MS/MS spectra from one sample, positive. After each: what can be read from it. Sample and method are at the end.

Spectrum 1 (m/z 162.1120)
strong (>30%): 162.112 [C7H16NO3+ (precursor)]
medium (5-30%): 60.081 [C3H10N+] 85.029 [C4H5O2+] 102.091 [C5H12NO+] 103.039 [C4H7O3+]
weak (<5%): 61.085 62.982 84.960 104.042 120.003
ID: Composition C7H16NO3+; not identified further. It comes off at 0.3 min.

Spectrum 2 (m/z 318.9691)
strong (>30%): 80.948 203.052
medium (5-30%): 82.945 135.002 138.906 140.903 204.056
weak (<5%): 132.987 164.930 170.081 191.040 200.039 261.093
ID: Not annotated. It comes off at 0.3 min.

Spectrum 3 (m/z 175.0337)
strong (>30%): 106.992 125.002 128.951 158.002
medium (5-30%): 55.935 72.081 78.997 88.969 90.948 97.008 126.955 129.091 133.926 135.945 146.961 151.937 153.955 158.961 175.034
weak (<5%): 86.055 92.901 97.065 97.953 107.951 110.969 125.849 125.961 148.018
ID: Not annotated. It comes off at 1.2 min.

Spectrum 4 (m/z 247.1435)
strong (>30%): 60.081 [C3H10N+ protonated trimethylamine] 146.060 [C9H8NO+] 188.070 [C11H10NO2+]
medium (5-30%): 124.087 144.081 [C10H10N+] 189.073 224.926
weak (<5%): 61.085 64.906 76.075 87.075 96.900 98.130 125.091 132.907 147.063 245.213
ID: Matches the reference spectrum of Hypaphorine. Formula C14H18N2O2, ion [M+H]+, structure C[N+](C)(C)C(Cc1c[nH]c2ccccc12)C(=O)[O-]. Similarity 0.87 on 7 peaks. It comes off at 1.4 min.

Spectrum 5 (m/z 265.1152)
strong (>30%): 265.115 [C11H18N2NaO4+ (precursor)]
medium (5-30%): 82.945 128.953 151.048 [C5H8N2NaO2+] 152.031 [C5H7NNaO3+] 169.058 [C5H10N2NaO3+] 197.106 248.089 [C11H15NNaO4+]
ID: Composition C11H18N2NaO4+; not identified further. Another ion of the same compound would help confirm this. It comes off at 2.0 min.

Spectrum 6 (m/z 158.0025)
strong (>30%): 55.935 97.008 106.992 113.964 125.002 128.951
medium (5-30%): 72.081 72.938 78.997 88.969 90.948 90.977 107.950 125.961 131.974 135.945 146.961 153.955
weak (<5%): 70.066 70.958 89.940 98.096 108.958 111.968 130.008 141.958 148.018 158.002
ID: Unknown. It comes off at 2.4 min.

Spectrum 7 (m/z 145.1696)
strong (>30%): 100.112 [C6H14N+] 121.966
medium (5-30%): 62.930 71.050 72.081 [C4H10N+] 83.049 84.960 100.076 101.116 103.956 122.019 123.964 127.112
weak (<5%): 58.066 [C3H8N+] 67.055 81.015 81.034 90.020 97.008 98.987 99.045 102.091 105.954 111.044 118.035 118.065 118.967 128.019
ID: Ion C8H21N2+, likely [M+H]+ of C8H20N2; structure open. It comes off at 2.5 min.
Ranked candidates for C8H20N2 [M+H]+: 0.28 N,N'-diethylbutane-1,4-diamine, CCNCCCCNCC; 0.72 other

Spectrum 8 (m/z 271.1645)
strong (>30%): 84.045 [C4H6NO+] 125.096 [C8H13O+] 130.050 [C5H8NO3+] 147.076 [C5H11N2O3+]
medium (5-30%): 55.055 [C4H7+] 83.061 [C4H7N2+] 90.977 97.101 [C7H13+] 101.071 [C4H9N2O+] 129.066 [C5H9N2O2+] 131.053 135.002 271.164 [C13H23N2O4+ (precursor)]
weak (<5%): 57.022 81.070 [C6H9+] 81.075 83.086 [C6H11+] 84.960 96.978 108.957 142.122 [C8H16NO+] 204.957 214.066 241.044 254.138 [C13H20NO4+]
ID: [M+H]+ of FA 8:1 amide of glutamine, C13H22N2O4; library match, given at the level the spectrum supports. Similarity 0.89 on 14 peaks. It comes off at 3.0 min.

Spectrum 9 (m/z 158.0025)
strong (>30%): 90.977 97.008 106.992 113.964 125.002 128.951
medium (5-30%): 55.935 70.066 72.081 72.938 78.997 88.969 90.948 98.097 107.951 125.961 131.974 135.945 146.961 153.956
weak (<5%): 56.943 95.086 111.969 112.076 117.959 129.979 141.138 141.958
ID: No annotation. It comes off at 3.3 min.

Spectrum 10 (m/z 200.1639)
strong (>30%): 81.070 [C6H9+] 85.065 [C5H9O+] 95.086 [C7H11+] 128.143 128.951 131.974 147.117 [C11H15+]
medium (5-30%): 67.055 [C5H7+] 69.070 [C5H9+] 71.050 [C4H7O+] 74.097 88.969 90.948 107.950 115.979 116.975 119.085 [C9H11+] 121.101 [C9H13+] 123.116 [C9H15+] 132.969 135.945 146.961 149.985 158.961 159.969 165.127 [C11H17O+] 177.979 183.138 [C11H19O2+]
ID: Composition C11H22NO2+; not identified further. It comes off at 3.3 min.

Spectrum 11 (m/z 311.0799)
strong (>30%): 108.044 [C6H6NO+] 156.011 [C6H6NO2S+] 156.076 [C6H10N3O2+] 311.079 [C12H15N4O4S+ (precursor)]
medium (5-30%): 80.948 85.029 90.977 92.050 [C6H6N+] 106.951 123.042 157.015 218.022 [C6H8N3O4S+] 245.102 [C12H13N4O2+]
weak (<5%): 56.076 68.050 107.086 108.963 127.050 [C5H7N2O2+] 137.057 214.037 286.996
ID: Tentative: Sulfadimethoxine (C12H14N4O4S, [M+H]+), COc1cc(NS(=O)(=O)c2ccc(N)cc2)nc(OC)n1, or a close isomer. Could also be Sulfadoxine (COc1ncnc(NS(=O)(=O)c2ccc(N)cc2)c1OC). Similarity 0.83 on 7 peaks. It comes off at 3.5 min.

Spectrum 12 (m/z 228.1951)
strong (>30%): 81.070 [C6H9+] 83.086 [C6H11+] 95.086 [C7H11+] 109.101 [C8H13+] 133.101 [C10H13+] 147.116 [C11H15+] 175.148 [C13H19+]
medium (5-30%): 55.055 [C4H7+] 67.055 [C5H7+] 69.070 [C5H9+] 71.050 [C4H7O+] 90.977 92.861 97.065 [C6H9O+] 97.101 [C7H13+] 99.044 [C5H7O2+] 107.085 [C8H11+] 111.080 [C7H11O+] 116.952 119.085 [C9H11+] 135.116 [C10H15+] 141.090 [C8H13O2+] 163.940 163.964 176.151 186.792 193.158 [C13H21O+] 228.195 [C13H26NO2+ (precursor)]
ID: Composition C13H26NO2+; not identified further. It comes off at 3.9 min.

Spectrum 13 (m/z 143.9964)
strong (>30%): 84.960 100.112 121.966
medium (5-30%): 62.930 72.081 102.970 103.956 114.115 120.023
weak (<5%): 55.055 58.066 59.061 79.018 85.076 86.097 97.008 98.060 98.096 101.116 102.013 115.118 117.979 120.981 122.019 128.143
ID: No confident match or formula. It comes off at 3.9 min.

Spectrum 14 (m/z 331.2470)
strong (>30%): 80.948 81.070 [C6H9+] 95.086 [C7H11+] 121.101 [C9H13+] 128.953 139.111 [C9H15O+] 277.216 [C18H29O2+] 295.226 [C18H31O3+]
medium (5-30%): 67.055 [C5H7+] 69.070 [C5H9+] 71.086 [C5H11+] 85.102 [C6H13+] 93.070 [C7H9+] 99.081 [C6H11O+] 105.070 [C8H9+] 107.086 [C8H11+] 113.096 [C7H13O+] 141.127 [C9H17O+] 147.116 [C11H15+] 149.060 [C9H9O2+] 149.096 [C10H13O+] 151.111 [C10H15O+] 165.127 [C11H17O+] 183.138 [C11H19O2+] 185.117 [C10H17O3+] 203.127 [C10H19O4+] 278.219 296.229
ID: Ion C18H35O5+, likely [M+H]+ of C18H34O5; structure open. It comes off at 4.1 min.

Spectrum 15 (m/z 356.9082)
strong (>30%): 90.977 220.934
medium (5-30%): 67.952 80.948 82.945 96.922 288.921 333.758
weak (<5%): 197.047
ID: Not annotated. It comes off at 4.1 min.

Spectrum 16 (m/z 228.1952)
strong (>30%): 67.055 [C5H7+] 81.070 [C6H9+] 83.086 [C6H11+] 95.086 [C7H11+] 109.101 [C8H13+] 175.148 [C13H19+]
medium (5-30%): 55.055 [C4H7+] 69.070 [C5H9+] 90.977 93.070 [C7H9+] 96.089 97.065 [C6H9O+] 97.101 [C7H13+] 107.086 [C8H11+] 110.104 111.080 [C7H11O+] 119.085 [C9H11+] 123.117 [C9H15+] 133.101 [C10H13+] 135.117 [C10H15+] 137.096 147.116 [C11H15+] 149.132 [C11H17+] 151.148 [C11H19+] 176.151 193.158 [C13H21O+] 211.169 [C13H23O2+] 228.195 [C13H26NO2+ (precursor)]
ID: Composition C13H26NO2+; not identified further. It comes off at 4.3 min.

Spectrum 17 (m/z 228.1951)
strong (>30%): 67.055 [C5H7+] 81.070 [C6H9+] 83.086 [C6H11+] 90.977 95.086 [C7H11+] 97.101 [C7H13+] 109.101 [C8H13+] 163.964 175.148 [C13H19+] 193.158 [C13H21O+]
medium (5-30%): 55.055 [C4H7+] 57.071 [C4H9+] 69.070 [C5H9+] 80.948 84.089 85.065 [C5H9O+] 91.980 93.070 [C7H9+] 97.065 [C6H9O+] 116.952 119.085 [C9H11+] 119.975 125.096 [C8H13O+] 133.101 [C10H13+] 147.116 [C11H15+] 149.132 [C11H17+] 163.940 228.195 [C13H26NO2+ (precursor)]
ID: Composition C13H26NO2+; not identified further. It comes off at 4.9 min.

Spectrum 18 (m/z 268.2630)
strong (>30%): 69.070 [C5H9+] 80.948 83.086 [C6H11+] 226.252 [C15H32N+] 268.263 [C17H34NO+ (precursor)]
medium (5-30%): 55.055 [C4H7+] 57.071 [C4H9+] 60.045 [C2H6NO+] 65.920 67.055 [C5H7+] 71.086 [C5H11+] 81.070 [C6H9+] 85.101 [C6H13+] 86.887 90.977 95.086 [C7H11+] 97.101 [C7H13+] 101.050 111.117 [C8H15+] 123.116 [C9H15+] 132.987 157.089 158.963 161.893 193.863 211.844 231.282
ID: Composition C17H34NO+; not identified further. It comes off at 5.1 min.

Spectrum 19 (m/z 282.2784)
strong (>30%): 69.070 [C5H9+] 282.278 [C18H36NO+ (precursor)]
medium (5-30%): 55.055 [C4H7+] 57.071 [C4H9+] 60.045 [C2H6NO+] 80.948 81.070 [C6H9+] 83.086 [C6H11+] 85.102 [C6H13+] 90.977 95.086 [C7H11+] 97.101 [C7H13+] 109.101 [C8H13+] 111.117 [C8H15+] 240.268 [C16H34N+] 241.272
weak (<5%): 71.086 [C5H11+] 79.907 114.953 125.132 [C9H17+] 139.148 [C10H19+] 208.017
ID: Composition C18H36NO+; not identified further. It comes off at 5.1 min.
Ranked candidates: 0.44 N-[(E)-hexadec-2-enyl]acetamide, CCCCCCCCCCCCCC=CCNC(C)=O as [M+H]+; 0.08 N-[(2S,3R)-3-hydroxyhexadecan-2-yl]acetamide, CCCCCCCCCCCCCC(O)C(C)NC(C)=O as [M+H-H2O]+; 0.48 other

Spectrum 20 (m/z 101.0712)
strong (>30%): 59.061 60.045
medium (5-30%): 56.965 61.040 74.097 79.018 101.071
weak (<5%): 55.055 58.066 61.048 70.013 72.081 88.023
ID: Unknown. It comes off at 5.3 min.

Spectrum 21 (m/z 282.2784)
strong (>30%): 240.268 [C16H34N+] 282.278 [C18H36NO+ (precursor)]
medium (5-30%): 55.055 [C4H7+] 57.071 [C4H9+] 60.045 [C2H6NO+] 69.070 [C5H9+] 71.086 [C5H11+] 80.948 81.070 [C6H9+] 83.086 [C6H11+] 85.101 [C6H13+] 90.977 95.086 [C7H11+] 97.101 [C7H13+] 109.101 [C8H13+] 111.117 [C8H15+] 123.117 [C9H15+] 200.200 [C12H26NO+]
ID: Composition C18H36NO+; not identified further. It comes off at 5.3 min.
Ranked candidates: 0.44 N-[(E)-hexadec-2-enyl]acetamide, CCCCCCCCCCCCCC=CCNC(C)=O as [M+H]+; 0.08 N-[(2S,3R)-3-hydroxyhexadecan-2-yl]acetamide, CCCCCCCCCCCCCC(O)C(C)NC(C)=O as [M+H-H2O]+; 0.48 other

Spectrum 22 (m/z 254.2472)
strong (>30%): 83.086 [C6H11+] 254.247 [C16H32NO+ (precursor)]
medium (5-30%): 55.055 [C4H7+] 57.071 [C4H9+] 60.045 [C2H6NO+] 64.054 69.070 [C5H9+] 71.086 [C5H11+] 80.948 81.071 [C6H9+] 85.031 85.102 [C6H13+] 90.977 95.086 [C7H11+] 96.105 97.102 [C7H13+] 111.117 [C8H15+] 128.953 160.977 212.237 [C14H30N+]
ID: Composition C16H32NO+; not identified further. It comes off at 5.4 min.
Ranked candidates: 0.12 N-[(Z)-tetradec-9-enyl]acetamide, CCCCC=CCCCCCCCCNC(C)=O as [M+H]+; 0.07 N-(3-hydroxytetradecan-2-yl)acetamide, CCCCCCCCCCCC(O)C(C)NC(C)=O as [M+H-H2O]+; 0.81 other

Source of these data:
Species: Homo sapiens
Acquired on: Q Exactive
Material: blood plasma
Dataset: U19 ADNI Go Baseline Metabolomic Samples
Keywords: plasma
MassIVE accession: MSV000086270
